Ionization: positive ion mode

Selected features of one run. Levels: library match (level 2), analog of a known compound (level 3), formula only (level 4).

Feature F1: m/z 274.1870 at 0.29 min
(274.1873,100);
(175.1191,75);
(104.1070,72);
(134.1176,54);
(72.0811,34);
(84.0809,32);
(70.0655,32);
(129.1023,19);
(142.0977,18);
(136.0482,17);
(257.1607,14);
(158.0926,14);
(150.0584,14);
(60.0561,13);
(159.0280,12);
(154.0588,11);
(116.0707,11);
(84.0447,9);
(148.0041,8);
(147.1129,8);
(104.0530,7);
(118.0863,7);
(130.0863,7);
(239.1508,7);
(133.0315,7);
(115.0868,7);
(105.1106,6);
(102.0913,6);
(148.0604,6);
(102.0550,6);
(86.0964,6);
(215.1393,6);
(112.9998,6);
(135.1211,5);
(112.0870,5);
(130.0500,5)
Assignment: Ion C11H24N5O3+, likely [M+H]+ of C11H23N5O3; structure open. Likely class: Carboxylic acids and derivatives.
Peak formulas, by exact mass: m/z 274.1873 precursor; m/z 257.1607 C11H21N4O3+ loss of NH3; m/z 239.1508 C11H19N4O2+ loss of H2O + NH3; m/z 215.1393 C10H19N2O3+ loss of CH5N3; m/z 175.1191 C6H15N4O2+ loss of C5H9NO; m/z 158.0926 C6H12N3O2+ loss of C5H12N2O; m/z 147.1129 C6H15N2O2+ loss of C5H9N3O; m/z 142.0977 C6H12N3O+ loss of C5H12N2O2; m/z 134.1176 C6H16NO2+ loss of C5H8N4O; m/z 130.0863 C6H12NO2+ loss of C5H12N4O; m/z 130.0500 C5H8NO3+ loss of C6H16N4; m/z 129.1023 C6H13N2O+ loss of C5H11N3O2; m/z 118.0863 C5H12NO2+ loss of C6H12N4O; m/z 116.0707 C5H10NO2+ loss of C6H14N4O; m/z 115.0868 C5H11N2O+ loss of C6H13N3O2; m/z 112.0870 C5H10N3+ loss of C6H14N2O3; m/z 104.1070 C5H14NO+ loss of C6H10N4O2; m/z 102.0913 C5H12NO+ loss of C6H12N4O2; m/z 102.0550 C4H8NO2+ loss of C7H16N4O; m/z 86.0964 C5H12N+ loss of C6H12N4O3; m/z 84.0809 C5H10N+ loss of C6H14N4O3; m/z 84.0447 C4H6NO+ loss of C7H18N4O2; m/z 72.0811 C4H10N+; m/z 70.0655 C4H8N+

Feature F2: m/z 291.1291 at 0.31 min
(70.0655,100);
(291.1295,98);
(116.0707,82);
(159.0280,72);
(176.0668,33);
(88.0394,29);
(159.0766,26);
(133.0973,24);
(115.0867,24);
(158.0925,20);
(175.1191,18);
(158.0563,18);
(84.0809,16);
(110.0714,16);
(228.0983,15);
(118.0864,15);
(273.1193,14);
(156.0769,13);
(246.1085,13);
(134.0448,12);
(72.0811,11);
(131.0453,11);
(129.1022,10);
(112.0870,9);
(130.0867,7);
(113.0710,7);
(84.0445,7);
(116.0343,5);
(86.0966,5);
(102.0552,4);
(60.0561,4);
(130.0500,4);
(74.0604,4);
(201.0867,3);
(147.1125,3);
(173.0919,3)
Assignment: C10H18N4O6, seen as [M+H]+; assigned to Argininosuccinic acid, N=C(NCCCC(N)C(=O)O)NC(CC(=O)O)C(=O)O. Likely class: Carboxylic acids and derivatives.
Possible structures for C10H18N4O6 [M+H]+ (probability): Argininosuccinic acid, N=C(NCCCC(N)C(=O)O)NC(CC(=O)O)C(=O)O: 96%; other: 4%
Peak formulas, by exact mass: m/z 291.1295 precursor; m/z 273.1193 C10H17N4O5+ loss of H2O; m/z 246.1085 C9H16N3O5+ loss of CH3NO; m/z 228.0983 C9H14N3O4+ loss of CH5NO2; m/z 176.0668 C5H10N3O4+ (piece *NC(=N)NC(CC(=O)O)C(=O)O); m/z 175.1191 C6H15N4O2+ (piece *NC(=N)NCCCC(N)C(=O)O); m/z 159.0766 C6H11N2O3+ loss of C4H8N2O3; m/z 158.0925 C6H12N3O2+ (piece *C(=N)NCCCC(N)C(=O)O); m/z 158.0563 C5H8N3O3+ loss of C5H11NO3; m/z 156.0769 C6H10N3O2+ loss of C4H9NO4; m/z 134.0448 C4H8NO4+ (piece *NC(CC(=O)O)C(=O)O); m/z 133.0973 C5H13N2O2+ (piece *NCCCC(N)C(=O)O); m/z 131.0453 C4H7N2O3+ loss of C6H12N2O3; m/z 130.0867 C6H12NO2+ loss of C4H7N3O4; m/z 129.1022 C6H13N2O+ loss of C4H6N2O5; m/z 118.0864 C5H12NO2+ (piece *CCCC(N)C(=O)O); m/z 116.0707 C5H10NO2+ (piece *CCCC(N)C(=O)O); m/z 116.0343 C4H6NO3+ loss of C6H13N3O3; m/z 115.0867 C5H11N2O+ loss of C5H8N2O5; m/z 113.0710 C5H9N2O+ loss of C5H10N2O5; m/z 112.0870 C5H10N3+ loss of C5H9NO6; m/z 110.0714 C5H8N3+ loss of C5H11NO6; m/z 102.0552 C4H8NO2+ (piece *CCC(N)C(=O)O); m/z 88.0394 C3H6NO2+; m/z 86.0966 C5H12N+; m/z 84.0809 C5H10N+; m/z 84.0445 C4H6NO+; m/z 72.0811 C4H10N+; m/z 70.0655 C4H8N+

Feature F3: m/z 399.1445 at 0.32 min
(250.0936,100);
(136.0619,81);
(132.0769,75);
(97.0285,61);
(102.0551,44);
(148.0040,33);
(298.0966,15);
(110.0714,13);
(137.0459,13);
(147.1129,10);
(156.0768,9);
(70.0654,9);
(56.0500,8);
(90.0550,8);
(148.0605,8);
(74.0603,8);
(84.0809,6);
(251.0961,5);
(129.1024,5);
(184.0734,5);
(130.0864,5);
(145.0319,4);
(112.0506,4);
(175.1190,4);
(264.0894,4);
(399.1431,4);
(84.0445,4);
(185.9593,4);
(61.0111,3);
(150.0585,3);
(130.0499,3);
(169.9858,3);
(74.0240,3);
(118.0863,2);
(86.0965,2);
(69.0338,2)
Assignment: [M+H]+ of C15H22N6O5S. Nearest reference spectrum S-adenosyl-L-methionine, O1C(C[S+](C)CCC(N)C(=O)[O-])C(O)C(O)C1n1cnc2c(N)ncnc21; the fit is partial, so an isomer is as likely. Class: 5-deoxyribonucleosides.
Peak formulas, by exact mass: m/z 399.1431 precursor; m/z 298.0966 C11H16N5O3S+ loss of C4H7NO2; m/z 264.0894 C10H18NO5S+ loss of C5H5N5; m/z 250.0936 C10H12N5O3+ loss of C5H11NO2S; m/z 145.0319 C6H9O2S+; m/z 136.0619 C5H6N5+; m/z 102.0551 C4H8NO2+; m/z 97.0285 C5H5O2+; m/z 84.0445 C4H6NO+; m/z 74.0603 C3H8NO+; m/z 74.0240 C2H4NO2+; m/z 69.0338 C4H5O+; m/z 61.0111 C2H5S+; m/z 56.0500 C3H6N+

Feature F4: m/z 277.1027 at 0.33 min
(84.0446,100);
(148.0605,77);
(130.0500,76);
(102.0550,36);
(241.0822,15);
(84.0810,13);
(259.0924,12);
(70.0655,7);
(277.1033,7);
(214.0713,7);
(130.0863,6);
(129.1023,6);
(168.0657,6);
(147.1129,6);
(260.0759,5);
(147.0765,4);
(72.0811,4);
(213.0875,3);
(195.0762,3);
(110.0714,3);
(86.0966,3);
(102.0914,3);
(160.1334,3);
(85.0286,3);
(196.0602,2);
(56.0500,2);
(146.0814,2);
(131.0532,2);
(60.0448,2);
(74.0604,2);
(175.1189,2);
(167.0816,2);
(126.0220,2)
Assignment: [M+H]+, C10H16N2O7, NC(CCC(=O)NC(CCC(=O)O)C(=O)O)C(=O)O, .gamma.-Glutamyl-L-glutamic Acid [level 2]. Class: Organic acids and derivatives > Carboxylic acids and derivatives.
Peak formulas, by exact mass: m/z 277.1033 precursor; m/z 260.0759 C10H14NO7+ loss of NH3; m/z 259.0924 C10H15N2O6+ loss of H2O; m/z 241.0822 C10H13N2O5+ loss of 2 H2O; m/z 214.0713 C9H12NO5+ loss of CH5NO2; m/z 196.0602 C9H10NO4+ loss of CH7NO3; m/z 168.0657 C8H10NO3+ loss of C2H7NO4; m/z 148.0605 C5H10NO4+ (piece *NC(CCC(=O)O)C(=O)O); m/z 147.0765 C5H11N2O3+ (piece *NC(=O)CCC(N)C(=O)O); m/z 130.0863 C6H12NO2+ loss of C4H5NO5; m/z 130.0500 C5H8NO3+ (piece *C(=O)CCC(N)C(=O)O); m/z 102.0550 C4H8NO2+ (piece *CCC(N)C(=O)O); m/z 85.0286 C4H5O2+ loss of C6H12N2O5; m/z 84.0810 C5H10N+ loss of C5H7NO7; m/z 84.0446 C4H6NO+ loss of C6H11NO6; m/z 70.0655 C4H8N+; m/z 56.0500 C3H6N+

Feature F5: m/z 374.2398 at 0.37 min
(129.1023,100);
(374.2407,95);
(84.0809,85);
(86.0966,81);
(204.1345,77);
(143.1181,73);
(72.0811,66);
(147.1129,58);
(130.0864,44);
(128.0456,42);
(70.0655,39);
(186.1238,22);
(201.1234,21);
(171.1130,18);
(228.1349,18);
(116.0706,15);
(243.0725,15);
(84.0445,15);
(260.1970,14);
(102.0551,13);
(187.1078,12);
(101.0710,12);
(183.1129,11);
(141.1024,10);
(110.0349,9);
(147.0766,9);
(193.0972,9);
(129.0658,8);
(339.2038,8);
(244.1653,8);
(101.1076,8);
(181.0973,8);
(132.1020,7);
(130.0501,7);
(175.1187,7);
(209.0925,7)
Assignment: Ion C16H32N5O5+, likely [M+H]+ of C16H31N5O5; structure open. Likely class: Polypeptides.
Possible structures for C16H31N5O5 [M+H]+ (probability): CC(C)CC(NC(=O)CN)C(=O)NCC(=O)NC(CCCCN)C(=O)O (in silico): 19%; other: 81%
Peak formulas, by exact mass: m/z 374.2407 precursor; m/z 339.2038 C16H27N4O4+ loss of H2O + NH3; m/z 260.1970 C12H26N3O3+ loss of C4H6N2O2; m/z 244.1653 C11H22N3O3+ loss of C5H10N2O2; m/z 228.1349 C10H18N3O3+ loss of C6H14N2O2; m/z 204.1345 C8H18N3O3+ loss of C8H14N2O2; m/z 201.1234 C9H17N2O3+ loss of C7H15N3O2; m/z 193.0972 C10H13N2O2+ loss of C6H19N3O3; m/z 187.1078 C8H15N2O3+ loss of C8H17N3O2; m/z 186.1238 C8H16N3O2+ loss of C8H16N2O3; m/z 183.1129 C9H15N2O2+ loss of C7H17N3O3; m/z 181.0973 C9H13N2O2+ loss of C7H19N3O3; m/z 175.1187 C6H15N4O2+ loss of C10H17NO3; m/z 171.1130 C8H15N2O2+; m/z 147.1129 C6H15N2O2+; m/z 147.0766 C5H11N2O3+; m/z 143.1181 C7H15N2O+; m/z 141.1024 C7H13N2O+; m/z 132.1020 C6H14NO2+; m/z 130.0864 C6H12NO2+; m/z 129.1023 C6H13N2O+; m/z 129.0658 C5H9N2O2+; m/z 128.0456 C4H6N3O2+; m/z 116.0706 C5H10NO2+; m/z 110.0349 C4H4N3O+; m/z 102.0551 C4H8NO2+; m/z 101.1076 C5H13N2+; m/z 101.0710 C4H9N2O+; m/z 86.0966 C5H12N+; m/z 84.0809 C5H10N+; m/z 84.0445 C4H6NO+; m/z 72.0811 C4H10N+; m/z 70.0655 C4H8N+

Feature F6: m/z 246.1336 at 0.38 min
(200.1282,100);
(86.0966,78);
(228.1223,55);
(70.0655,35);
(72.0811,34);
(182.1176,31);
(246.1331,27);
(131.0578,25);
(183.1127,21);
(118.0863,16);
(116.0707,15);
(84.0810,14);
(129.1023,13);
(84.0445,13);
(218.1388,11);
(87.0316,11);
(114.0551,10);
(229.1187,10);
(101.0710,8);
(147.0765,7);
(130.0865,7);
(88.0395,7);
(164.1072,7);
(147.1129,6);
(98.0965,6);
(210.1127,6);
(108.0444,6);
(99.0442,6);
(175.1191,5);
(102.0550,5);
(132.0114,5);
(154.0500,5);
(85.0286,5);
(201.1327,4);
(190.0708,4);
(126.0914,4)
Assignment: Ion formula C11H20NO5+; adduct and structure open. Likely class: Carboxylic acids and derivatives.
Peak formulas, by exact mass: m/z 246.1331 precursor; m/z 228.1223 C11H18NO4+ loss of H2O; m/z 218.1388 C10H20NO4+ loss of CO; m/z 210.1127 C11H16NO3+ loss of 2 H2O; m/z 200.1282 C10H18NO3+ loss of CH2O2; m/z 190.0708 C7H12NO5+ loss of C4H8; m/z 182.1176 C10H16NO2+ loss of CH2O2 + H2O; m/z 164.1072 C10H14NO+ loss of CH6O4; m/z 130.0865 C6H12NO2+ loss of C5H8O3; m/z 126.0914 C7H12NO+ loss of C4H8O4; m/z 118.0863 C5H12NO2+ loss of C6H8O3; m/z 116.0707 C5H10NO2+ loss of C6H10O3; m/z 114.0551 C5H8NO2+ loss of C6H12O3; m/z 108.0444 C6H6NO+ loss of C5H14O4; m/z 102.0550 C4H8NO2+ loss of C7H12O3; m/z 99.0442 C5H7O2+ loss of C6H13NO3; m/z 98.0965 C6H12N+ loss of C5H8O5; m/z 88.0395 C3H6NO2+ loss of C8H14O3; m/z 86.0966 C5H12N+ loss of C6H8O5; m/z 85.0286 C4H5O2+ loss of C7H15NO3; m/z 84.0810 C5H10N+ loss of C6H10O5; m/z 84.0445 C4H6NO+ loss of C7H14O4; m/z 72.0811 C4H10N+ loss of C7H10O5; m/z 70.0655 C4H8N+ loss of C7H12O5

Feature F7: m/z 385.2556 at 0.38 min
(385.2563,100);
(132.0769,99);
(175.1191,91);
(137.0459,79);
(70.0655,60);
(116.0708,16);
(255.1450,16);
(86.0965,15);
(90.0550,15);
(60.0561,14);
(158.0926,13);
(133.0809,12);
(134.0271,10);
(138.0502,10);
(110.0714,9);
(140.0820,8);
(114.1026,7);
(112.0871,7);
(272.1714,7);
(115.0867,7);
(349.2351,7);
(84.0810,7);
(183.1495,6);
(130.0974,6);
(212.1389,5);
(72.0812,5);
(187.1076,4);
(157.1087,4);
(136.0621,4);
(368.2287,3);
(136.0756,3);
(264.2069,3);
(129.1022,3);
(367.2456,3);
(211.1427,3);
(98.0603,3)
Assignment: Ion C17H33N6O4+, likely [M+H]+ of C17H32N6O4; structure open. Likely class: Polypeptides.
Possible structures for C17H32N6O4 [M+H]+ (probability): leucylprolylarginine, CC(C)CC(N)C(=O)N1CCCC1C(=O)NC(CCCN=C(N)N)C(=O)O: 46%; Ile-Pro-Arg, CCC(C)C(N)C(=O)N1CCCC1C(=O)NC(CCCN=C(N)N)C(=O)O: 10%; other: 44%
Peak formulas, by exact mass: m/z 385.2563 precursor; m/z 349.2351 C17H29N6O2+ loss of 2 H2O; m/z 272.1714 C11H22N5O3+ loss of C6H11NO; m/z 255.1450 C11H19N4O3+ loss of C6H14N2O; m/z 212.1389 C10H18N3O2+ loss of C7H15N3O2; m/z 187.1076 C8H15N2O3+ loss of C9H18N4O; m/z 183.1495 C10H19N2O+; m/z 175.1191 C6H15N4O2+; m/z 158.0926 C6H12N3O2+; m/z 140.0820 C6H10N3O+; m/z 137.0459 C5H5N4O+; m/z 132.0769 C4H10N3O2+; m/z 130.0974 C5H12N3O+; m/z 116.0708 C5H10NO2+; m/z 115.0867 C5H11N2O+; m/z 114.1026 C5H12N3+; m/z 112.0871 C5H10N3+; m/z 110.0714 C5H8N3+; m/z 90.0550 C3H8NO2+; m/z 86.0965 C5H12N+; m/z 84.0810 C5H10N+; m/z 72.0812 C4H10N+; m/z 70.0655 C4H8N+

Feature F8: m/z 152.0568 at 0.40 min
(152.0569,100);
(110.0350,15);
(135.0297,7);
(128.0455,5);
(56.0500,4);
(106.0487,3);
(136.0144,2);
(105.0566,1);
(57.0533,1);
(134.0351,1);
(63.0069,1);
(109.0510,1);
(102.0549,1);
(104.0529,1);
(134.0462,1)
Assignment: Ion formula C5H6N5O+; adduct and structure open. Likely class: Imidazopyrimidines.
Peak formulas, by exact mass: m/z 152.0569 precursor; m/z 135.0297 C5H3N4O+ loss of NH3; m/z 110.0350 C4H4N3O+ loss of CH2N2; m/z 109.0510 C4H5N4+ loss of HNCO; m/z 56.0500 C3H6N+ loss of C2N4O
